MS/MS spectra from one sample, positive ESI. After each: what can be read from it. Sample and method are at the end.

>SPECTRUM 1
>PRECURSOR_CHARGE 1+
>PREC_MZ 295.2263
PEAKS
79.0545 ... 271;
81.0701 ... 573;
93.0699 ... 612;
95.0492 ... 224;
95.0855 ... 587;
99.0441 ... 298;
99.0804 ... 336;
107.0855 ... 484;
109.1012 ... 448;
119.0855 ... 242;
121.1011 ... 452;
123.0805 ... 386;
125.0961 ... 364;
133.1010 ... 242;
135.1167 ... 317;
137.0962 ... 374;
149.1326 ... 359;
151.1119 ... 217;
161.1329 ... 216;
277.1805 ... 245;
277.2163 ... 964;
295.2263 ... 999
Ion formula C18H31O3+; adduct and structure open. RT = 289 s.
Assigned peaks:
79.0545 C6H7+
81.0701 C6H9+
93.0699 C7H9+
95.0492 C6H7O+
95.0855 C7H11+
99.0441 C5H7O2+ (loss of C13H24O)
99.0804 C6H11O+ (loss of C12H20O2)
107.0855 C8H11+ (loss of C10H20O3)
109.1012 C8H13+ (loss of C10H18O3)
119.0855 C9H11+ (loss of C9H20O3)
121.1011 C9H13+ (loss of C9H18O3)
123.0805 C8H11O+ (loss of C10H20O2)
125.0961 C8H13O+ (loss of C10H18O2)
133.1010 C10H13+ (loss of C8H18O3)
135.1167 C10H15+ (loss of C8H16O3)
137.0962 C9H13O+ (loss of C9H18O2)
149.1326 C11H17+ (loss of C7H14O3)
151.1119 C10H15O+ (loss of C8H16O2)
161.1329 C12H17+ (loss of C6H14O3)
277.2163 C18H29O2+ (loss of H2O)
295.2263 C18H31O3+ precursor

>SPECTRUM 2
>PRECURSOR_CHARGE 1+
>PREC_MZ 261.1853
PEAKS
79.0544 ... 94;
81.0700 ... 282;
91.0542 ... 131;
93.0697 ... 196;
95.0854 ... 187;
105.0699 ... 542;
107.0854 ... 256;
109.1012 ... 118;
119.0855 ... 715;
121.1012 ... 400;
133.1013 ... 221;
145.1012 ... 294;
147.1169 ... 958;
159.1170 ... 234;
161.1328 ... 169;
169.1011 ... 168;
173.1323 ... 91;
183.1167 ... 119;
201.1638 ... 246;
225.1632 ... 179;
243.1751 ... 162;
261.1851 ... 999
Ion formula C17H25O2+; adduct and structure open. RT = 290 s.
Assigned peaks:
79.0544 C6H7+ (loss of C11H18O2)
81.0700 C6H9+ (loss of C11H16O2)
91.0542 C7H7+ (loss of C10H18O2)
93.0697 C7H9+ (loss of C10H16O2)
95.0854 C7H11+ (loss of C10H14O2)
105.0699 C8H9+ (loss of C9H16O2)
107.0854 C8H11+ (loss of C9H14O2)
109.1012 C8H13+ (loss of C9H12O2)
119.0855 C9H11+ (loss of C8H14O2)
121.1012 C9H13+ (loss of C8H12O2)
133.1013 C10H13+ (loss of C7H12O2)
145.1012 C11H13+ (loss of C6H12O2)
147.1169 C11H15+ (loss of C6H10O2)
159.1170 C12H15+ (loss of C5H10O2)
161.1328 C12H17+ (loss of C5H8O2)
173.1323 C13H17+ (loss of C4H8O2)
183.1167 C14H15+ (loss of C3H10O2)
201.1638 C15H21+ (loss of C2H4O2)
225.1632 C17H21+ (loss of 2 H2O)
243.1751 C17H23O+ (loss of H2O)
261.1851 C17H25O2+ precursor

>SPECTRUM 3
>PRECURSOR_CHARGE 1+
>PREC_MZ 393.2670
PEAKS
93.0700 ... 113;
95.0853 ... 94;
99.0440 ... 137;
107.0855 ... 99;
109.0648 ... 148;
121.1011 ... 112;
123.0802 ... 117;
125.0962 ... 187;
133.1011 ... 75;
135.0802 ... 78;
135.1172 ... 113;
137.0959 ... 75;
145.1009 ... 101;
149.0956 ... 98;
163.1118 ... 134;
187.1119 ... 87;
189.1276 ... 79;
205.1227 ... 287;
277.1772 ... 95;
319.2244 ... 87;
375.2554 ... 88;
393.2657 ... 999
Formula C20H40O5S ([M+H]+), rings plus double bonds: 1. No structure assigned. RT = 290 s.
Assigned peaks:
93.0700 C7H9+
95.0853 C7H11+
99.0440 C5H7O2+
107.0855 C8H11+
109.0648 C7H9O+
121.1011 C9H13+
123.0802 C8H11O+
125.0962 C8H13O+
133.1011 C10H13+
135.0802 C9H11O+
135.1172 C10H15+
137.0959 C9H13O+
145.1009 C11H13+
149.0956 C10H13O+
163.1118 C11H15O+
187.1119 C13H15O+
189.1276 C13H17O+
205.1227 C13H17O2+ (loss of C7H24O3S)
375.2554 C20H39O4S+ (loss of H2O)
393.2657 C20H41O5S+ precursor

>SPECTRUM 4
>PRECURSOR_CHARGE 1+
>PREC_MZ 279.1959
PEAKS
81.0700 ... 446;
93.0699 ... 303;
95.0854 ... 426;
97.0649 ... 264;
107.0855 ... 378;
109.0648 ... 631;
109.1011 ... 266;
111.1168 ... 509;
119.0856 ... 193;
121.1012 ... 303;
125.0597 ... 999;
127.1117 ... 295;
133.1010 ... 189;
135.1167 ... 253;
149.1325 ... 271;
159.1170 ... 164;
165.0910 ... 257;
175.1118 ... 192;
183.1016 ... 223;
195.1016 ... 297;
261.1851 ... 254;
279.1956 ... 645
Ion formula C17H27O3+; adduct and structure open. RT = 295 s.
Assigned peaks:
81.0700 C6H9+ (loss of C11H18O3)
93.0699 C7H9+ (loss of C10H18O3)
95.0854 C7H11+ (loss of C10H16O3)
97.0649 C6H9O+ (loss of C11H18O2)
107.0855 C8H11+ (loss of C9H16O3)
109.0648 C7H9O+ (loss of C10H18O2)
109.1011 C8H13+ (loss of C9H14O3)
111.1168 C8H15+ (loss of C9H12O3)
119.0856 C9H11+ (loss of C8H16O3)
121.1012 C9H13+ (loss of C8H14O3)
125.0597 C7H9O2+ (loss of C10H18O)
127.1117 C8H15O+ (loss of C9H12O2)
133.1010 C10H13+ (loss of C7H14O3)
135.1167 C10H15+ (loss of C7H12O3)
149.1325 C11H17+ (loss of C6H10O3)
159.1170 C12H15+ (loss of C5H12O3)
165.0910 C10H13O2+ (loss of C7H14O)
175.1118 C12H15O+ (loss of C5H12O2)
183.1016 C10H15O3+ (loss of C7H12)
195.1016 C11H15O3+ (loss of C6H12)
261.1851 C17H25O2+ (loss of H2O)
279.1956 C17H27O3+ precursor

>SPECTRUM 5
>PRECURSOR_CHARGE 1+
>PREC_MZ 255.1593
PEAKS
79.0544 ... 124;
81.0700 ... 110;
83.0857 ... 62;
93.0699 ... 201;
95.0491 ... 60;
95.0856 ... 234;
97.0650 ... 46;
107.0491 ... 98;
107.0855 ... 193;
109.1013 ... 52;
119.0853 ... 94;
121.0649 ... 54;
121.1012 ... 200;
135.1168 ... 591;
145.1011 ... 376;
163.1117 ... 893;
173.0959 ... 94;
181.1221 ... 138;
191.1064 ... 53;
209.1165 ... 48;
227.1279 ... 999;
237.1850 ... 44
Ion formula C14H23O4+; adduct and structure open. RT = 296 s.
Assigned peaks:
79.0544 C6H7+ (loss of C8H16O4)
81.0700 C6H9+ (loss of C8H14O4)
83.0857 C6H11+ (loss of C8H12O4)
93.0699 C7H9+ (loss of C7H14O4)
95.0491 C6H7O+ (loss of C8H16O3)
95.0856 C7H11+ (loss of C7H12O4)
97.0650 C6H9O+ (loss of C8H14O3)
107.0491 C7H7O+ (loss of C7H16O3)
107.0855 C8H11+ (loss of C6H12O4)
109.1013 C8H13+ (loss of C6H10O4)
119.0853 C9H11+ (loss of C5H12O4)
121.0649 C8H9O+ (loss of C6H14O3)
121.1012 C9H13+ (loss of C5H10O4)
135.1168 C10H15+ (loss of C4H8O4)
145.1011 C11H13+ (loss of C3H10O4)
163.1117 C11H15O+ (loss of C3H8O3)
173.0959 C12H13O+ (loss of C2H10O3)
181.1221 C11H17O2+ (loss of C3H6O2)
191.1064 C12H15O2+ (loss of C2H8O2)
209.1165 C12H17O3+ (loss of C2H6O)
227.1279 C12H19O4+ (loss of C2H4)

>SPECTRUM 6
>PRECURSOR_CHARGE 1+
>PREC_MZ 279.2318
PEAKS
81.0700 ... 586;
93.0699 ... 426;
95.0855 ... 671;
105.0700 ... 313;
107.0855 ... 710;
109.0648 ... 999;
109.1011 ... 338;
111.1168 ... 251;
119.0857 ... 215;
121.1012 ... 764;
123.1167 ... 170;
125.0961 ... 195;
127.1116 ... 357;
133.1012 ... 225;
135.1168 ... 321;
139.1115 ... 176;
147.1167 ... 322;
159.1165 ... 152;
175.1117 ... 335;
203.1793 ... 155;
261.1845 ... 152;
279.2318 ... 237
Ion formula C18H31O2+; adduct and structure open. RT = 298 s.
Assigned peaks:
81.0700 C6H9+ (loss of C12H22O2)
93.0699 C7H9+ (loss of C11H22O2)
95.0855 C7H11+ (loss of C11H20O2)
105.0700 C8H9+ (loss of C10H22O2)
107.0855 C8H11+ (loss of C10H20O2)
109.0648 C7H9O+ (loss of C11H22O)
109.1011 C8H13+ (loss of C10H18O2)
111.1168 C8H15+ (loss of C10H16O2)
119.0857 C9H11+ (loss of C9H20O2)
121.1012 C9H13+ (loss of C9H18O2)
123.1167 C9H15+ (loss of C9H16O2)
125.0961 C8H13O+ (loss of C10H18O)
127.1116 C8H15O+ (loss of C10H16O)
133.1012 C10H13+ (loss of C8H18O2)
135.1168 C10H15+ (loss of C8H16O2)
139.1115 C9H15O+ (loss of C9H16O)
147.1167 C11H15+ (loss of C7H16O2)
203.1793 C15H23+ (loss of C3H8O2)
279.2318 C18H31O2+ precursor

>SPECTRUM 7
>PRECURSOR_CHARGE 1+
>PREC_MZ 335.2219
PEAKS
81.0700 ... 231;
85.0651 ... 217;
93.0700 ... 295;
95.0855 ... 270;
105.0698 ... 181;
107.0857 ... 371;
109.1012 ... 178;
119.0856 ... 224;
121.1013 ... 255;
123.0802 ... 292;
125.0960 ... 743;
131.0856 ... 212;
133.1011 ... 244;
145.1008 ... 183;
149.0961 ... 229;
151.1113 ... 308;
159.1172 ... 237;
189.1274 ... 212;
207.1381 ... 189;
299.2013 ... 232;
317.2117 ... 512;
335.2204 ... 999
Ion formula C20H31O4+; adduct and structure open. RT = 301 s.
Assigned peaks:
81.0700 C6H9+
85.0651 C5H9O+
93.0700 C7H9+
95.0855 C7H11+
105.0698 C8H9+
107.0857 C8H11+
109.1012 C8H13+
119.0856 C9H11+
121.1013 C9H13+
123.0802 C8H11O+
125.0960 C8H13O+
131.0856 C10H11+
133.1011 C10H13+
145.1008 C11H13+ (loss of C9H18O4)
149.0961 C10H13O+ (loss of C10H18O3)
151.1113 C10H15O+ (loss of C10H16O3)
159.1172 C12H15+ (loss of C8H16O4)
189.1274 C13H17O+ (loss of C7H14O3)
207.1381 C13H19O2+ (loss of C7H12O2)
299.2013 C20H27O2+ (loss of 2 H2O)
317.2117 C20H29O3+ (loss of H2O)
335.2204 C20H31O4+ precursor

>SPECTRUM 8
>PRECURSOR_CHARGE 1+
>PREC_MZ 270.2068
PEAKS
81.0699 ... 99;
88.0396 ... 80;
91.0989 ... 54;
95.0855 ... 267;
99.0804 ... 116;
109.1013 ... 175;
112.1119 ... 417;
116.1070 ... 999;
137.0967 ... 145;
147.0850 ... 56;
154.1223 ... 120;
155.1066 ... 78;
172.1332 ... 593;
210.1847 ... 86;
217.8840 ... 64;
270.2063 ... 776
Ion formula C15H28NO3+; adduct and structure open. Class: Fatty Acyls. RT = 301 s.
Assigned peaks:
81.0699 C6H9+ (loss of C9H19NO3)
88.0396 C3H6NO2+ (loss of C12H22O)
95.0855 C7H11+ (loss of C8H17NO3)
99.0804 C6H11O+ (loss of C9H17NO2)
109.1013 C8H13+ (loss of C7H15NO3)
112.1119 C7H14N+ (loss of C8H14O3)
116.1070 C6H14NO+ (loss of C9H14O2)
137.0967 C9H13O+ (loss of C6H15NO2)
154.1223 C9H16NO+ (loss of C6H12O2)
155.1066 C9H15O2+ (loss of C6H13NO)
172.1332 C9H18NO2+ (loss of C6H10O)
210.1847 C13H24NO+ (loss of C2H4O2)
270.2063 C15H28NO3+ precursor

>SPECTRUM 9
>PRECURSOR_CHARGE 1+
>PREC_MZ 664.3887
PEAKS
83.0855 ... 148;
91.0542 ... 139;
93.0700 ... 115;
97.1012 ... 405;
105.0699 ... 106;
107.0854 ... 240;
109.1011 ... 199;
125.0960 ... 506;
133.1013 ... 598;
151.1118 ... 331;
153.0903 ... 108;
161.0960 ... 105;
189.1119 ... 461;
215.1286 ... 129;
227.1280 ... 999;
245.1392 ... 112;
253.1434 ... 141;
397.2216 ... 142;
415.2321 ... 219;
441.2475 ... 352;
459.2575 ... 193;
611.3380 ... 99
Ion C32H58NO13+, likely [M+NH4]+ of C32H54O13; structure open. RT = 302 s.
Assigned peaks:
83.0855 C6H11+
91.0542 C7H7+
93.0700 C7H9+
97.1012 C7H13+
105.0699 C8H9+
107.0854 C8H11+
109.1011 C8H13+
125.0960 C8H13O+
133.1013 C10H13+
151.1118 C10H15O+
153.0903 C9H13O2+
161.0960 C11H13O+
189.1119 C9H17O4+
215.1286 C11H19O4+
227.1280 C12H19O4+
245.1392 C12H21O5+
253.1434 C14H21O4+
397.2216 C21H33O7+
415.2321 C21H35O8+
441.2475 C23H37O8+
459.2575 C23H39O9+

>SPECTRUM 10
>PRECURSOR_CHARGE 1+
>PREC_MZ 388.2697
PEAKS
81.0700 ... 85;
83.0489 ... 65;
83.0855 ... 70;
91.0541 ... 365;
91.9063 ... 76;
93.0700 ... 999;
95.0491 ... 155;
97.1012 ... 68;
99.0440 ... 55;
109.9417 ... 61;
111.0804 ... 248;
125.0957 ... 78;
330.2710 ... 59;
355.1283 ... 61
Ion formula C20H38NO6+; adduct and structure open. RT = 308 s.
Assigned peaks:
81.0700 C6H9+
83.0489 C5H7O+
83.0855 C6H11+
91.0541 C7H7+
93.0700 C7H9+
95.0491 C6H7O+
97.1012 C7H13+
99.0440 C5H7O2+
111.0804 C7H11O+
125.0957 C8H13O+

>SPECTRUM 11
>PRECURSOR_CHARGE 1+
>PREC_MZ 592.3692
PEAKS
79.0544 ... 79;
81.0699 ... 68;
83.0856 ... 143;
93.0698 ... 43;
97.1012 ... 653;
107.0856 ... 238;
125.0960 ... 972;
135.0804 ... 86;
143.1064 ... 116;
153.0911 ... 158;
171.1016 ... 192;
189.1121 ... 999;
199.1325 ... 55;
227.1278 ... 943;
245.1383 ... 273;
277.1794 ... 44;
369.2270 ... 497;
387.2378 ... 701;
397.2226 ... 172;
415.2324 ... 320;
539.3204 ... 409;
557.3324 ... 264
Ion C29H54NO11+, likely [M+NH4]+ of C29H50O11; structure open. RT = 308 s.
Assigned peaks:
79.0544 C6H7+
81.0699 C6H9+
83.0856 C6H11+
93.0698 C7H9+
97.1012 C7H13+
107.0856 C8H11+
125.0960 C8H13O+
135.0804 C9H11O+
143.1064 C8H15O2+
153.0911 C9H13O2+
171.1016 C9H15O3+
189.1121 C9H17O4+
199.1325 C11H19O3+
227.1278 C12H19O4+
245.1383 C12H21O5+
277.1794 C17H25O3+
369.2270 C20H33O6+
387.2378 C20H35O7+
415.2324 C21H35O8+ (loss of C8H19NO3)
539.3204 C29H47O9+ (loss of 2 H2O + NH3)
557.3324 C29H49O10+ (loss of H2O + NH3)

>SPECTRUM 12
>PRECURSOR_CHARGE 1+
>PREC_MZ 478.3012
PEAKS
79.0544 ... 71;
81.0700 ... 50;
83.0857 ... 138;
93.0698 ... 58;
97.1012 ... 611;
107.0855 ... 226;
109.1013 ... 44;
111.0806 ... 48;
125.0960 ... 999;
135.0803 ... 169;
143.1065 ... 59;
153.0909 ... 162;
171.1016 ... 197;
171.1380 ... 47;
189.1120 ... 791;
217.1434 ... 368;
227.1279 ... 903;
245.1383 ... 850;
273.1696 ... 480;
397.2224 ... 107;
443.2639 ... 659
Ion C23H44NO9+, likely [M+NH4]+ of C23H40O9; structure open. Class: Glycerolipids. RT = 309 s.
Assigned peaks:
79.0544 C6H7+
81.0700 C6H9+
83.0857 C6H11+
93.0698 C7H9+
97.1012 C7H13+
107.0855 C8H11+
109.1013 C8H13+
111.0806 C7H11O+
125.0960 C8H13O+
135.0803 C9H11O+
143.1065 C8H15O2+
153.0909 C9H13O2+
171.1016 C9H15O3+
171.1380 C10H19O2+
189.1120 C9H17O4+
217.1434 C11H21O4+
227.1279 C12H19O4+
245.1383 C12H21O5+
273.1696 C14H25O5+
397.2224 C21H33O7+ (loss of C2H11NO2)
443.2639 C23H39O8+ (loss of H2O + NH3)
Candidates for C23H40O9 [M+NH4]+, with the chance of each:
CCOC(=O)CCCCCCCC(=O)OCC(O)COC(=O)CCCCCCCC(=O)O (in silico): 8%
CCOC(=O)CCCCCCCC(=O)OCC(CO)OC(=O)CCCCCCCC(=O)O (in silico): 6%
CCOC(=O)CCCCCCCC(=O)OC(CO)COC(=O)CCCCCCCC(=O)O (in silico): 3%
something else: 83%

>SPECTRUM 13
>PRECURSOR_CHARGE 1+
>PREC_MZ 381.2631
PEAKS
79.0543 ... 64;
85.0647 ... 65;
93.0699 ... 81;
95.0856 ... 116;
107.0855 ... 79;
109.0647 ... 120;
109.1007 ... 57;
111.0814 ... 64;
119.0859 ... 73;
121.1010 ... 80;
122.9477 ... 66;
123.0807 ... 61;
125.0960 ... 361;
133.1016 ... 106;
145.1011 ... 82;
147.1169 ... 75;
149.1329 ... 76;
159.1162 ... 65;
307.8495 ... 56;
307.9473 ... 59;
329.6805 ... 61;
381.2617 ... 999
Ion formula C22H37O5+; adduct and structure open. RT = 309 s.
Assigned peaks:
79.0543 C6H7+
85.0647 C5H9O+
93.0699 C7H9+
95.0856 C7H11+
107.0855 C8H11+
109.0647 C7H9O+
109.1007 C8H13+
111.0814 C7H11O+
119.0859 C9H11+
121.1010 C9H13+
123.0807 C8H11O+
125.0960 C8H13O+
133.1016 C10H13+
145.1011 C11H13+
147.1169 C11H15+
149.1329 C11H17+
159.1162 C12H15+
381.2617 C22H37O5+ precursor

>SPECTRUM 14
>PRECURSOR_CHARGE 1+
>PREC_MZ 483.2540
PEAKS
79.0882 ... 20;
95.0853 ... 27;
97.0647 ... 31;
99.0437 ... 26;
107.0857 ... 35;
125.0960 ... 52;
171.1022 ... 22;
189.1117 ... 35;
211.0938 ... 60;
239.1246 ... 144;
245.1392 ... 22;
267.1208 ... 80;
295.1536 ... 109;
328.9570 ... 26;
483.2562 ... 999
Ion C23H40NaO9+, likely [M+Na]+ of C23H40O9; structure open. Class: Glycerolipids. RT = 310 s.
Assigned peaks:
95.0853 C7H11+
97.0647 C6H9O+
99.0437 C5H7O2+
107.0857 C8H11+
125.0960 C8H13O+
171.1022 C9H15O3+
189.1117 C9H17O4+
211.0938 C9H16NaO4+
239.1246 C11H20NaO4+
245.1392 C12H21O5+
267.1208 C12H20NaO5+
295.1536 C16H23O5+ (loss of C7H17NaO4)
483.2562 C23H40NaO9+ precursor
Candidates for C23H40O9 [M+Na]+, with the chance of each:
CCOC(=O)CCCCCCCC(=O)OCC(CO)OC(=O)CCCCCCCC(=O)O (in silico): 7%
CCOC(=O)CCCCCCCC(=O)OCC(O)COC(=O)CCCCCCCC(=O)O (in silico): 3%
something else: 90%

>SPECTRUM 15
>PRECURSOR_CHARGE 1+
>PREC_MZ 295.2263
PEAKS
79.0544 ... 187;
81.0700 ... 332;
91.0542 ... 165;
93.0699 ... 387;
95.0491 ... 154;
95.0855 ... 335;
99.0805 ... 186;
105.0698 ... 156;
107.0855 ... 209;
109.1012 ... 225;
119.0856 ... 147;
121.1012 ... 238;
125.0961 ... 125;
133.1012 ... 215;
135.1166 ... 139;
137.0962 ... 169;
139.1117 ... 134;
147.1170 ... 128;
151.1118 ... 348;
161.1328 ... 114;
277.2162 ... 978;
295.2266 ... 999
Ion C18H31O3+, likely [M+H]+ of C18H30O3; structure open. RT = 310 s.
Assigned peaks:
79.0544 C6H7+
81.0700 C6H9+
91.0542 C7H7+
93.0699 C7H9+
95.0491 C6H7O+
95.0855 C7H11+
99.0805 C6H11O+ (loss of C12H20O2)
105.0698 C8H9+ (loss of C10H22O3)
107.0855 C8H11+ (loss of C10H20O3)
109.1012 C8H13+ (loss of C10H18O3)
119.0856 C9H11+ (loss of C9H20O3)
121.1012 C9H13+ (loss of C9H18O3)
125.0961 C8H13O+ (loss of C10H18O2)
133.1012 C10H13+ (loss of C8H18O3)
135.1166 C10H15+ (loss of C8H16O3)
137.0962 C9H13O+ (loss of C9H18O2)
139.1117 C9H15O+ (loss of C9H16O2)
147.1170 C11H15+ (loss of C7H16O3)
151.1118 C10H15O+ (loss of C8H16O2)
161.1328 C12H17+ (loss of C6H14O3)
277.2162 C18H29O2+ (loss of H2O)
295.2266 C18H31O3+ precursor

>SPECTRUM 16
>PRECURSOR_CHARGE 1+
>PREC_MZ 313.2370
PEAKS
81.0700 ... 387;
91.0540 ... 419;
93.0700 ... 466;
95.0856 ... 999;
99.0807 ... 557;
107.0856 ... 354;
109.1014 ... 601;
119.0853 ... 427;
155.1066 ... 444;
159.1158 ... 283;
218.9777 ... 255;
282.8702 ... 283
Ion C18H33O4+, likely [M+H]+ of C18H32O4; structure open. Class: Fatty Acyls. RT = 311 s.
Assigned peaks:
81.0700 C6H9+
91.0540 C7H7+
93.0700 C7H9+
95.0856 C7H11+
99.0807 C6H11O+
107.0856 C8H11+
109.1014 C8H13+
119.0853 C9H11+ (loss of C9H22O4)
155.1066 C9H15O2+ (loss of C9H18O2)

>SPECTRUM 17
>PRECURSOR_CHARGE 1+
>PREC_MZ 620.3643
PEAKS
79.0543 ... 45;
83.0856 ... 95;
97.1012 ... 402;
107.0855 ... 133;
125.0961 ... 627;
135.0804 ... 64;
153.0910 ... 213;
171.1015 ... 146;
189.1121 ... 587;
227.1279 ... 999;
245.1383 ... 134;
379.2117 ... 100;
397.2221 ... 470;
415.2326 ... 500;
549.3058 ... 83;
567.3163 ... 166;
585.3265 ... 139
Best ion formula, uncertain: C30H54NO12+. RT = 312 s.
Assigned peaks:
79.0543 C6H7+
83.0856 C6H11+
97.1012 C7H13+
107.0855 C8H11+
125.0961 C8H13O+
135.0804 C9H11O+
153.0910 C9H13O2+
171.1015 C9H15O3+
189.1121 C9H17O4+
227.1279 C12H19O4+
245.1383 C12H21O5+
397.2221 C21H33O7+
415.2326 C21H35O8+
549.3058 C30H45O9+ (loss of H9NO3)
567.3163 C30H47O10+ (loss of 2 H2O + NH3)
585.3265 C30H49O11+ (loss of H2O + NH3)

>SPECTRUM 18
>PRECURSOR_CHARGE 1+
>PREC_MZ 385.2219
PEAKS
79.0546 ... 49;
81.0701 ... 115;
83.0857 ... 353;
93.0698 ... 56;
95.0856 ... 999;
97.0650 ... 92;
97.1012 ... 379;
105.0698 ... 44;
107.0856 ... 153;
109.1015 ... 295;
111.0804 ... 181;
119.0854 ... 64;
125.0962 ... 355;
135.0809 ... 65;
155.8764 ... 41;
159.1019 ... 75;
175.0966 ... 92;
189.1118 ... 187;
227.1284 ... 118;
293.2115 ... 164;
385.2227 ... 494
Formula only (level 4): ion C20H33O7+; adduct uncertain. RT = 315 s.
Assigned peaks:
79.0546 C6H7+
81.0701 C6H9+
83.0857 C6H11+
93.0698 C7H9+
95.0856 C7H11+
97.0650 C6H9O+
97.1012 C7H13+
105.0698 C8H9+
107.0856 C8H11+
109.1015 C8H13+
111.0804 C7H11O+
119.0854 C9H11+
125.0962 C8H13O+
135.0809 C9H11O+
159.1019 C8H15O3+
175.0966 C8H15O4+
189.1118 C9H17O4+ (loss of C11H16O3)
227.1284 C12H19O4+ (loss of C8H14O3)
293.2115 C18H29O3+ (loss of C2H4O4)
385.2227 C20H33O7+ precursor

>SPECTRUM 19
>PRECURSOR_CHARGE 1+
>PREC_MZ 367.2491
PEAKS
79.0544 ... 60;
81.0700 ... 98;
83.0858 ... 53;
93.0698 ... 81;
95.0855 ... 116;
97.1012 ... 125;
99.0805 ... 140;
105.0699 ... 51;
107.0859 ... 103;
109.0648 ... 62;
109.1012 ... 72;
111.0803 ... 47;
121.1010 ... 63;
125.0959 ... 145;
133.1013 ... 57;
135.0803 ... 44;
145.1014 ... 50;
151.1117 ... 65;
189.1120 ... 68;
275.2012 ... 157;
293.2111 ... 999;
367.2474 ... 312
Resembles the [M+H-H2O]+ spectrum of FA 18:2;O3 (m/z 311.2217); the precursor differs by +C3H4O. 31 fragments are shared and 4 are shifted. Ion formula C21H35O5+. Treat the relationship as a lead only. RT = 315 s.
Assigned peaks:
79.0544 C6H7+
81.0700 C6H9+
83.0858 C6H11+
93.0698 C7H9+
95.0855 C7H11+
97.1012 C7H13+
105.0699 C8H9+
107.0859 C8H11+
109.0648 C7H9O+
109.1012 C8H13+
111.0803 C7H11O+
121.1010 C9H13+
125.0959 C8H13O+
133.1013 C10H13+
135.0803 C9H11O+
145.1014 C11H13+
151.1117 C10H15O+
275.2012 C18H27O2+ (loss of C3H8O3)
293.2111 C18H29O3+ (loss of C3H6O2)
367.2474 C21H35O5+ precursor

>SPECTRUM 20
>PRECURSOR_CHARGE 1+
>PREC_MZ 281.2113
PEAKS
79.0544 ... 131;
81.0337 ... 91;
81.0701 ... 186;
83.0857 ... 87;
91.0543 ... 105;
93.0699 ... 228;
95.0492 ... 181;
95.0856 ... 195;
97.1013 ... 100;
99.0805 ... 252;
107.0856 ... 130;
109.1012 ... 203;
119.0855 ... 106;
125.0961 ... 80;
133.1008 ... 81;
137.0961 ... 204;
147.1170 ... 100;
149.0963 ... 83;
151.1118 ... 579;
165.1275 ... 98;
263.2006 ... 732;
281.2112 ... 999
Ion C17H29O3+, likely [M+H]+ of C17H28O3; structure open. RT = 317 s.
Assigned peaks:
79.0544 C6H7+
81.0337 C5H5O+
81.0701 C6H9+
83.0857 C6H11+ (loss of C11H18O3)
91.0543 C7H7+ (loss of C10H22O3)
93.0699 C7H9+ (loss of C10H20O3)
95.0492 C6H7O+ (loss of C11H22O2)
95.0856 C7H11+ (loss of C10H18O3)
97.1013 C7H13+ (loss of C10H16O3)
99.0805 C6H11O+ (loss of C11H18O2)
107.0856 C8H11+ (loss of C9H18O3)
109.1012 C8H13+ (loss of C9H16O3)
119.0855 C9H11+ (loss of C8H18O3)
125.0961 C8H13O+ (loss of C9H16O2)
133.1008 C10H13+ (loss of C7H16O3)
137.0961 C9H13O+ (loss of C8H16O2)
147.1170 C11H15+ (loss of C6H14O3)
149.0963 C10H13O+ (loss of C7H16O2)
151.1118 C10H15O+ (loss of C7H14O2)
165.1275 C11H17O+ (loss of C6H12O2)
263.2006 C17H27O2+ (loss of H2O)
281.2112 C17H29O3+ precursor

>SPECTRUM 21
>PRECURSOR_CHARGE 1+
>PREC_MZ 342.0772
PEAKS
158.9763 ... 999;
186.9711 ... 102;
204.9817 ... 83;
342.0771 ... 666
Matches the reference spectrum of Propiconazole. Formula C15H17Cl2N3O2, ion [M+H]+, structure CCCC1COC(Cn2cncn2)(c2ccc(Cl)cc2Cl)O1. Stereochemistry is not determined. RT = 327 s.
Assigned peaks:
158.9763 C7H5Cl2+ (loss of C8H13N3O2)
186.9711 C8H5Cl2O+ (loss of C7H13N3O)
204.9817 C8H7Cl2O2+ (loss of C7H11N3)
342.0771 C15H18Cl2N3O2+ precursor

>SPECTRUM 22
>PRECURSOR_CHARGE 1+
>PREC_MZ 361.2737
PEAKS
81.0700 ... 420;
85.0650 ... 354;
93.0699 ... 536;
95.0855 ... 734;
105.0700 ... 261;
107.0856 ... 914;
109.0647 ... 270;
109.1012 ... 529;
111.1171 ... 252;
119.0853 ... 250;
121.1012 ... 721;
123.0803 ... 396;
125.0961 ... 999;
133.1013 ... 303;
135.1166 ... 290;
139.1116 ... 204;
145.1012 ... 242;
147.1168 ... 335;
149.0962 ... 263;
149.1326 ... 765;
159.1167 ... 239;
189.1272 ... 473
Ion formula C23H37O3+; adduct and structure open. RT = 327 s.
Assigned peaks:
81.0700 C6H9+
85.0650 C5H9O+
93.0699 C7H9+
95.0855 C7H11+
105.0700 C8H9+
107.0856 C8H11+
109.0647 C7H9O+
109.1012 C8H13+
111.1171 C8H15+
119.0853 C9H11+
121.1012 C9H13+
123.0803 C8H11O+
125.0961 C8H13O+
133.1013 C10H13+
135.1166 C10H15+
139.1116 C9H15O+
145.1012 C11H13+
147.1168 C11H15+
149.0962 C10H13O+
149.1326 C11H17+
159.1167 C12H15+
189.1272 C13H17O+ (loss of C10H20O2)

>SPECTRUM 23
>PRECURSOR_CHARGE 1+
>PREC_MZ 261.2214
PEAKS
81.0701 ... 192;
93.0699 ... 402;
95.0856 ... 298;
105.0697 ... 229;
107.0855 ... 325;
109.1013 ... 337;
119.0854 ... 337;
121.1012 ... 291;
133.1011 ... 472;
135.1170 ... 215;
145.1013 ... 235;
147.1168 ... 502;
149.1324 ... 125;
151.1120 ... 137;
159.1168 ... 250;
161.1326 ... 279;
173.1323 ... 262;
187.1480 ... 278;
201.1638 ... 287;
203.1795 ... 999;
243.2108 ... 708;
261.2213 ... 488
Ion formula C18H29O+; adduct and structure open. May be an in-source fragment. RT = 329 s.
Assigned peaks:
81.0701 C6H9+ (loss of C12H20O)
93.0699 C7H9+ (loss of C11H20O)
95.0856 C7H11+ (loss of C11H18O)
105.0697 C8H9+ (loss of C10H20O)
107.0855 C8H11+ (loss of C10H18O)
109.1013 C8H13+ (loss of C10H16O)
119.0854 C9H11+ (loss of C9H18O)
121.1012 C9H13+ (loss of C9H16O)
133.1011 C10H13+ (loss of C8H16O)
135.1170 C10H15+ (loss of C8H14O)
145.1013 C11H13+ (loss of C7H16O)
147.1168 C11H15+ (loss of C7H14O)
149.1324 C11H17+ (loss of C7H12O)
151.1120 C10H15O+ (loss of C8H14)
159.1168 C12H15+ (loss of C6H14O)
161.1326 C12H17+ (loss of C6H12O)
173.1323 C13H17+ (loss of C5H12O)
187.1480 C14H19+ (loss of C4H10O)
201.1638 C15H21+ (loss of C3H8O)
203.1795 C15H23+ (loss of C3H6O)
243.2108 C18H27+ (loss of H2O)
261.2213 C18H29O+ precursor

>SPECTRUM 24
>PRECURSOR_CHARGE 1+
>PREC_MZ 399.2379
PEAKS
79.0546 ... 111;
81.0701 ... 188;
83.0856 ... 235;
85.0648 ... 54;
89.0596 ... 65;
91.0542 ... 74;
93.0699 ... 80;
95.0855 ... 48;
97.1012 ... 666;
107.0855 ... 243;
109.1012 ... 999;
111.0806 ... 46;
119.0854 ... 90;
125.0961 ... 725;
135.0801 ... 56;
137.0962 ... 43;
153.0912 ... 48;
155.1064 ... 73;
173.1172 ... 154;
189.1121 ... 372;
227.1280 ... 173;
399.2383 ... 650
Ion formula C21H35O7+; adduct and structure open. RT = 330 s.
Assigned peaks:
79.0546 C6H7+
81.0701 C6H9+
83.0856 C6H11+
85.0648 C5H9O+
89.0596 C4H9O2+
91.0542 C7H7+
93.0699 C7H9+
95.0855 C7H11+
97.1012 C7H13+
107.0855 C8H11+
109.1012 C8H13+
111.0806 C7H11O+
119.0854 C9H11+
125.0961 C8H13O+
135.0801 C9H11O+
137.0962 C9H13O+
153.0912 C9H13O2+
155.1064 C9H15O2+
173.1172 C9H17O3+
189.1121 C9H17O4+
227.1280 C12H19O4+ (loss of C9H16O3)
399.2383 C21H35O7+ precursor

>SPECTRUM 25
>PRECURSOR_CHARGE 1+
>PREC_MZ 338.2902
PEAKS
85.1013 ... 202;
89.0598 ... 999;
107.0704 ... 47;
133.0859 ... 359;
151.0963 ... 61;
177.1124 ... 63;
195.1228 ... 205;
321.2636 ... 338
Ion C17H40NO5+, likely [M+NH4]+ of C17H36O5; structure open. RT = 330 s.
Assigned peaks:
85.1013 C6H13+
107.0704 C4H11O3+
151.0963 C6H15O4+ (loss of C11H25NO)
195.1228 C8H19O5+ (loss of C9H21N)
321.2636 C17H37O5+ (loss of NH3)
Candidates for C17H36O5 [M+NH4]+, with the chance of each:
2-[2-[2-(2-nonoxyethoxy)ethoxy]ethoxy]ethanol, CCCCCCCCCOCCOCCOCCOCCO: 34%
2-[2-[2-[2-(7-methyloctoxy)ethoxy]ethoxy]ethoxy]ethanol, CC(C)CCCCCCOCCOCCOCCOCCO: 6%
something else: 60%

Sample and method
Study organism: Homo sapiens
MS platform: Q Exactive
Material: surface swab
Setting: house
Extract: ethanol
Project: Homechem LCMS data
